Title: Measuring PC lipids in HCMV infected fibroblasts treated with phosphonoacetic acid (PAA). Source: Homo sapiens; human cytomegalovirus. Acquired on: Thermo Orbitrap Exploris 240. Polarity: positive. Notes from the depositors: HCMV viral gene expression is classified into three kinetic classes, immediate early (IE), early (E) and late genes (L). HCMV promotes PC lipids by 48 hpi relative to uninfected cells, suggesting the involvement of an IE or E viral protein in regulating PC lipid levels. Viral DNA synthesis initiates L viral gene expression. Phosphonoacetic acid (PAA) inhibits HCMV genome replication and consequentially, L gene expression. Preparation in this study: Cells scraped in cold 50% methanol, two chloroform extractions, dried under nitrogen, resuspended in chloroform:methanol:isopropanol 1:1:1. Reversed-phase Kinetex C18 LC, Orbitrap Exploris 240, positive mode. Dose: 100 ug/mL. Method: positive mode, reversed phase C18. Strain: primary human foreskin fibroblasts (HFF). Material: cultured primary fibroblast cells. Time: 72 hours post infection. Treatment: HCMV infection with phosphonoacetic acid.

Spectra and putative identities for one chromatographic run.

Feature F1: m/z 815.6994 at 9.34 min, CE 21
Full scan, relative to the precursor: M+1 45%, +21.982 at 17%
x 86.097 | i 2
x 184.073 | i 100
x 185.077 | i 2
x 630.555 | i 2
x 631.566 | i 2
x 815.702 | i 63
sphingomyelin; SM 42:1;O2; C47H95N2O6P; [M+H]+.
Fragment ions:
  184.073 C5H15NO4P+
  815.702 C47H96N2O6P+ (precursor)

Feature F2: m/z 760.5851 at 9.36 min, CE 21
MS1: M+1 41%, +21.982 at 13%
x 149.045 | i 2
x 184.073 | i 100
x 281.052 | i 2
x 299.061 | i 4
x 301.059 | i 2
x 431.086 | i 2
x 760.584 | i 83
PC 34:1, C42H82NO8P, [M+H]+; phosphatidylcholine by its class-specific fragments.
Fragment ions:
  184.073 C5H15NO4P+
  760.584 C42H83NO8P+ (precursor)

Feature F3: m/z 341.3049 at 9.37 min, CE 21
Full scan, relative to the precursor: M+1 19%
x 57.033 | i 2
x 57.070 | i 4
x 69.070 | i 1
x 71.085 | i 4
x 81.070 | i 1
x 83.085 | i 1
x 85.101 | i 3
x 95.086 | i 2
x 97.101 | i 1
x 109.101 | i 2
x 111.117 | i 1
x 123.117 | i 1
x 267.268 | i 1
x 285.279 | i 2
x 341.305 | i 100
Composition C21H41O3+; not identified further.
Fragment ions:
  57.033 C3H5O+
  57.070 C4H9+
  69.070 C5H9+
  71.085 C5H11+
  81.070 C6H9+
  83.085 C6H11+
  85.101 C6H13+
  95.086 C7H11+
  97.101 C7H13+
  109.101 C8H13+
  111.117 C8H15+
  123.117 C9H15+
  267.268 C18H35O+ loss of C3H6O2
  285.279 C18H37O2+ loss of C3H4O
  341.305 C21H41O3+ (precursor)

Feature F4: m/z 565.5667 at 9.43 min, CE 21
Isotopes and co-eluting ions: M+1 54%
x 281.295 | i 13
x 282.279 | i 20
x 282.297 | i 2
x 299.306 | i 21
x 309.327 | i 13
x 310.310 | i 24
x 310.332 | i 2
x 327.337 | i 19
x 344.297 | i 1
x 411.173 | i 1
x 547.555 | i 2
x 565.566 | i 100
Composition C36H73N2O2+; not identified further.
Fragment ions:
  281.295 C18H37N2+
  282.279 C18H36NO+
  299.306 C18H39N2O+
  309.327 C20H41N2+
  310.310 C20H40NO+
  327.337 C20H43N2O+
  547.555 C36H71N2O+ loss of H2O
  565.566 C36H73N2O2+ (precursor)

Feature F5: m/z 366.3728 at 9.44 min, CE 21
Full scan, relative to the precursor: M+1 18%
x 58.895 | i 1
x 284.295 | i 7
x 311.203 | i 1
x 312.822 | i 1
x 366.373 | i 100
Composition C24H48NO+; not identified further.
Candidates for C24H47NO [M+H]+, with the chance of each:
  N-cyclohexyloctadecanamide, CCCCCCCCCCCCCCCCCC(=O)NC1CCCCC1: 12%
  something else: 88%
Fragment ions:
  284.295 C18H38NO+ loss of C6H10
  366.373 C24H48NO+ (precursor)

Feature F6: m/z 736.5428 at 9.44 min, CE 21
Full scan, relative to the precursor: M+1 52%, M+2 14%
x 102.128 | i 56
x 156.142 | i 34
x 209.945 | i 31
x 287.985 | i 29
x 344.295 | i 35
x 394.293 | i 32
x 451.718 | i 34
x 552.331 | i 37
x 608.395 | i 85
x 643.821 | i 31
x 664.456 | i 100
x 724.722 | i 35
No annotation.

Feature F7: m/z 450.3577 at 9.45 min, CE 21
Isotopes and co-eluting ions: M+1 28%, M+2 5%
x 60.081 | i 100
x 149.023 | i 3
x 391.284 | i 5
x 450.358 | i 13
Composition C27H48NO4+; not identified further.
Fragment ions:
  60.081 C3H10N+
  391.284 C24H39O4+ loss of C3H9N
  450.358 C27H48NO4+ (precursor)

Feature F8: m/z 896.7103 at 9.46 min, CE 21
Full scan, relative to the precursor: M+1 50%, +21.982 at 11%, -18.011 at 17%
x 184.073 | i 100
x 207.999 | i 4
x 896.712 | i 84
Level 3: PC 44:3 | C52H98NO8P | [M+H]+.
Fragment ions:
  184.073 C5H15NO4P+
  896.712 C52H99NO8P+ (precursor)

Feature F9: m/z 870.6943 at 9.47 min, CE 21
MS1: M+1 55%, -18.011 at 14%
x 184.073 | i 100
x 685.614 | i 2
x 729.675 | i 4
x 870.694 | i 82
PC 42:2, C50H96NO8P, [M+H]+; phosphatidylcholine by its class-specific fragments.
Fragment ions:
  184.073 C5H15NO4P+
  870.694 C50H97NO8P+ (precursor)

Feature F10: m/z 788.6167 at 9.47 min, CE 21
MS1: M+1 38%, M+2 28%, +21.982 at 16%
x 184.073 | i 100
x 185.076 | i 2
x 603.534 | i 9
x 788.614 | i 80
PC 36:1, C44H86NO8P, [M+H]+; phosphatidylcholine by its class-specific fragments.
Fragment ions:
  184.073 C5H15NO4P+
  603.534 C39H71O4+ loss of C5H16NO4P
  788.614 C44H87NO8P+ (precursor)

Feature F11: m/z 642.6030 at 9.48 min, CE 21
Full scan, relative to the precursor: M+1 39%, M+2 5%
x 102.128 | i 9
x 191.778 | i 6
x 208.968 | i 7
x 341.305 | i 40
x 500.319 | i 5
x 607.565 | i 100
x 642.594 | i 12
diacylglycerol; DG 18:0_18:0; C39H76O5; [M+NH4]+. Branching and the place of the chain on the backbone are not determined.
Fragment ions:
  102.128 C6H16N+
  341.305 C21H41O3+
  607.565 C39H75O4+ loss of H2O + NH3

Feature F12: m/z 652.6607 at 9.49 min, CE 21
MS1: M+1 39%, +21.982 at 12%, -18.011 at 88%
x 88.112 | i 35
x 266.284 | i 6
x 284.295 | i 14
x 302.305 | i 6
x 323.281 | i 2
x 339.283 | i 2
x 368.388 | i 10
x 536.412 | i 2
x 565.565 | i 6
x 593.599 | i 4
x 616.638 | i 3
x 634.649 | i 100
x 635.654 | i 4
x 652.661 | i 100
Tentative: Cer 42:0;O2 (C42H85NO3, [M+H]+). Only the total of carbons and double bonds is known.
Fragment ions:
  266.284 C18H36N+
  284.295 C18H38NO+
  302.305 C18H40NO2+
  368.388 C24H50NO+
  616.638 C42H82NO+ loss of 2 H2O
  634.649 C42H84NO2+ loss of H2O
  652.661 C42H86NO3+ (precursor)

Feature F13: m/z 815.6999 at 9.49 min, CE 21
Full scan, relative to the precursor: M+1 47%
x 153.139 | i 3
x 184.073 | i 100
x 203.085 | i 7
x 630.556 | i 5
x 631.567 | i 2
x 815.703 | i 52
Lipid: SM 42:1;O2 (C47H95N2O6P, [M+H]+). Sum composition; the individual chains are not resolved.
Fragment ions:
  184.073 C5H15NO4P+
  203.085 C16H11+
  815.703 C47H96N2O6P+ (precursor)

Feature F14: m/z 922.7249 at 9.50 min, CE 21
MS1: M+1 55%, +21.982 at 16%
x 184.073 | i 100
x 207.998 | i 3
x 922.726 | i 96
Fragments are those of a phosphatidylcholine. Mass fits PC 46:4, C54H100NO8P, as [M+H]+. Sum composition; the individual chains are not resolved.
Fragment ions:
  184.073 C5H15NO4P+
  922.726 C54H101NO8P+ (precursor)

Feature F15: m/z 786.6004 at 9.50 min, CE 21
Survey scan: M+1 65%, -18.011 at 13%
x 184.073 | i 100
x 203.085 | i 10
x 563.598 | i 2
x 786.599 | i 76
[M+H]+ of PC 36:2, C44H84NO8P (rule-based lipid annotation). Only the total of carbons and double bonds is known.
Fragment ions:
  184.073 C5H15NO4P+
  203.085 C16H11+
  786.599 C44H85NO8P+ (precursor)

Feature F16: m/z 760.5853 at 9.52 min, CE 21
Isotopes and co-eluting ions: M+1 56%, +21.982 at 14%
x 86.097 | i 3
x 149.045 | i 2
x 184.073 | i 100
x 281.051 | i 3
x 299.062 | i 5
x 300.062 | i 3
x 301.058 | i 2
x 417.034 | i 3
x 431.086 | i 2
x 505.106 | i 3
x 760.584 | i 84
Fragments are those of a phosphatidylcholine. Mass fits PC 34:1, C42H82NO8P, as [M+H]+. Sum composition; the individual chains are not resolved.
Fragment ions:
  184.073 C5H15NO4P+
  760.584 C42H83NO8P+ (precursor)

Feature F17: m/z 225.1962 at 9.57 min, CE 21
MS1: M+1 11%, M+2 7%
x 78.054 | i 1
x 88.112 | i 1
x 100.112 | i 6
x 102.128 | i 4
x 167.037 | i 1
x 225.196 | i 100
C13H24N2O, seen as [M+H]+; assigned to Dicyclohexylurea, O=C(NC1CCCCC1)NC1CCCCC1.
Candidates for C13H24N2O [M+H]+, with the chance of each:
  Dicyclohexylurea, O=C(NC1CCCCC1)NC1CCCCC1: 92%
  something else: 8%
Fragment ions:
  88.112 C5H14N+ loss of C8H11NO
  100.112 C6H14N+ (*NC1CCCCC1)
  102.128 C6H16N+ loss of C7H9NO
  225.196 C13H25N2O+ (precursor)

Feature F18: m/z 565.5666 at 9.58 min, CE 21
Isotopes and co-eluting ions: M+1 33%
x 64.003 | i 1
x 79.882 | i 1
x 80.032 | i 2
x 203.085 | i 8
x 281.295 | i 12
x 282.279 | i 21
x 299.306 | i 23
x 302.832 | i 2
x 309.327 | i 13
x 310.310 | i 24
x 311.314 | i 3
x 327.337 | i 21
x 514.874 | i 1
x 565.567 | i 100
Composition C36H73N2O2+; not identified further.
Fragment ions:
  281.295 C18H37N2+
  282.279 C18H36NO+
  299.306 C18H39N2O+
  309.327 C20H41N2+
  310.310 C20H40NO+
  327.337 C20H43N2O+
  565.567 C36H73N2O2+ (precursor)

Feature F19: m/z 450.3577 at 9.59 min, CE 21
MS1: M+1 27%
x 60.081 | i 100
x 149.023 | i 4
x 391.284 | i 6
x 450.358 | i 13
Composition C27H48NO4+; not identified further.
Fragment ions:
  60.081 C3H10N+
  149.023 C8H5O3+
  391.284 C24H39O4+ loss of C3H9N
  450.358 C27H48NO4+ (precursor)

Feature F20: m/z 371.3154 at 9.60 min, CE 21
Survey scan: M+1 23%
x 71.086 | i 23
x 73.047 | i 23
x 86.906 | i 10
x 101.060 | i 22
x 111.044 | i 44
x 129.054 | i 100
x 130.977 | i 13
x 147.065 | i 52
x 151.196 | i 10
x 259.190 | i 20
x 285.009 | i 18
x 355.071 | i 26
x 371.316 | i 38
Tentative: Di(2-ethylhexyl) adipate (C22H42O4, [M+H]+), CCCCC(CC)COC(=O)CCCCC(=O)OCC(CC)CCCC, or a close isomer.
Fragment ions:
  71.086 C5H11+
  101.060 C5H9O2+
  111.044 C6H7O2+
  129.054 C6H9O3+
  147.065 C6H11O4+
  259.190 C14H27O4+ loss of C8H16
  371.316 C22H43O4+ (precursor)

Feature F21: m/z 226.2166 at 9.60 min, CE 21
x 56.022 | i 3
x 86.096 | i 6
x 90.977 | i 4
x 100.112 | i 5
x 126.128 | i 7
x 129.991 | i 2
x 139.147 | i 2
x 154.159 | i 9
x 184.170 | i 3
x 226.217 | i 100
Composition C14H28NO+; not identified further.
Fragment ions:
  86.096 C5H12N+ loss of C9H16O
  100.112 C6H14N+ loss of C8H14O
  126.128 C8H16N+ loss of C6H12O
  154.159 C10H20N+ loss of C4H8O
  184.170 C11H22NO+ loss of C3H6
  226.217 C14H28NO+ (precursor)

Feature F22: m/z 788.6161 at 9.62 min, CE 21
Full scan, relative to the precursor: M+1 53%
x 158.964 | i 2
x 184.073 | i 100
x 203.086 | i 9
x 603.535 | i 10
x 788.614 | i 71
Lipid: PC 36:1 (C44H86NO8P, [M+H]+).
Fragment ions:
  184.073 C5H15NO4P+
  203.086 C16H11+
  603.535 C39H71O4+ loss of C5H16NO4P
  788.614 C44H87NO8P+ (precursor)

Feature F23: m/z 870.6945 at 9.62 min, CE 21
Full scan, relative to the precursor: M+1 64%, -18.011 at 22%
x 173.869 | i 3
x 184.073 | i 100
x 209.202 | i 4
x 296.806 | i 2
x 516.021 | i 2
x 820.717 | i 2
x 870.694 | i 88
Lipid: PC 42:2 (C50H96NO8P, [M+H]+).
Fragment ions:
  184.073 C5H15NO4P+
  870.694 C50H97NO8P+ (precursor)

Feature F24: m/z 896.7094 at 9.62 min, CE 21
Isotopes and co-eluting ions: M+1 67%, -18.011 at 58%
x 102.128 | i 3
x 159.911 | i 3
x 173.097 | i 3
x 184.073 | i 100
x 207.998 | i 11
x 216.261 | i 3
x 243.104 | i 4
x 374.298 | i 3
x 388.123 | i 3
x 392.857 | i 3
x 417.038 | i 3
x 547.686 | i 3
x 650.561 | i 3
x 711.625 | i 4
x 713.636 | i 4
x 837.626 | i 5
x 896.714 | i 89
Lipid: PC 44:3 (C52H98NO8P, [M+H]+). Only the total of carbons and double bonds is known.
Fragment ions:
  184.073 C5H15NO4P+
  896.714 C52H99NO8P+ (precursor)

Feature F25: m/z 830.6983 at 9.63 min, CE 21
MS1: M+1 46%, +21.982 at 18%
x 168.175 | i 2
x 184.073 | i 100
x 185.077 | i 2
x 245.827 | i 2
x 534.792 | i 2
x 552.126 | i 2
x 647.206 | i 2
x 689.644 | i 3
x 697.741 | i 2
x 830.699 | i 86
Lipid: PC O-40:1 (C48H96NO7P, [M+H]+).
Fragment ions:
  184.073 C5H15NO4P+
  830.699 C48H97NO7P+ (precursor)

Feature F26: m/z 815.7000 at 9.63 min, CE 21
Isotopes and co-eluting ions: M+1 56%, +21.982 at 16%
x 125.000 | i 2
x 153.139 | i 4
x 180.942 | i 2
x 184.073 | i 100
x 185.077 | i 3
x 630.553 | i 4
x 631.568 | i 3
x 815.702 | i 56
[M+H]+ of SM 42:1;O2, C47H95N2O6P (rule-based lipid annotation). Only the total of carbons and double bonds is known.
Fragment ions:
  184.073 C5H15NO4P+
  815.702 C47H96N2O6P+ (precursor)

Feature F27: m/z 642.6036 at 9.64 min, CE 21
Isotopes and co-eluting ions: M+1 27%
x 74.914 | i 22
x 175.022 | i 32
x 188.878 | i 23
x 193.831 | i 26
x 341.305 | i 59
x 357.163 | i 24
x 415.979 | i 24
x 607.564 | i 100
Lipid: DG 18:0_18:0 (C39H76O5, [M+NH4]+). Branching and the place of the chain on the backbone are not determined.
Fragment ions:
  341.305 C21H41O3+
  607.564 C39H75O4+ loss of H2O + NH3

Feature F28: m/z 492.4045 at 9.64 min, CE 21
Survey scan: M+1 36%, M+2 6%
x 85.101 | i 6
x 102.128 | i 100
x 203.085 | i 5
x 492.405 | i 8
Tentative composition C30H54NO4+.
Fragment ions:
  85.101 C6H13+
  492.405 C30H54NO4+ (precursor)

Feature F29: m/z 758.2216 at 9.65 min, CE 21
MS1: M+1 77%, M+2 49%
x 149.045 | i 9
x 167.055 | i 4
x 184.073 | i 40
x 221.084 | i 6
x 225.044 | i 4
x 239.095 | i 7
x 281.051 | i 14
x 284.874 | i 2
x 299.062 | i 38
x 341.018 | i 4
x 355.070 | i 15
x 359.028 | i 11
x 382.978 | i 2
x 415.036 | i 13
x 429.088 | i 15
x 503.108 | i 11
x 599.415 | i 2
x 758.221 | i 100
Unassigned.
